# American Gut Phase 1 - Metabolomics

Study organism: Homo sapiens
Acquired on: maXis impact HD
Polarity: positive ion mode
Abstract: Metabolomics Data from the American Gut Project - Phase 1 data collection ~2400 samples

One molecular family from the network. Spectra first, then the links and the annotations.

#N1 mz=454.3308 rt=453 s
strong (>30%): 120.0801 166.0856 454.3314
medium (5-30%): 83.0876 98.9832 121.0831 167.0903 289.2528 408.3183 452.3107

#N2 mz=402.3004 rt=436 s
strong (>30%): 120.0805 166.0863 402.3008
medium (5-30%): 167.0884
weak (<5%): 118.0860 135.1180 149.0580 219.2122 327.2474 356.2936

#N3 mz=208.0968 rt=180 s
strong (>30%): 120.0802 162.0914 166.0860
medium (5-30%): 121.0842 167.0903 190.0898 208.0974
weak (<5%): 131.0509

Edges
N3 to N2: +194.2036, +C14H26
N2 to N1: +52.0304, +C4H4

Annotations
N2: [M+H]+ of FA 16:1 amide of phenylalanine, C25H39NO3; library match, given at the level the spectrum supports. Belongs to N-acyl amide.
N3: The precursor loses CH2O2 (formic acid (or H2O + CO)) to 162.0914. Diagnostic: 120.0802 phenylalanine immonium. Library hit: N-acetylphenylalanine; C11H13NO3; [M+H]+; C(C)(O)=NC(Cc1ccccc1)C(=O)O. Belongs to Organic acids and derivatives > Carboxylic acids and derivatives.
N1: C29H44NO3+; most likely C29H43NO3 as [M+H]+. No structure assigned. Likely class: Carboxylic acids and derivatives.
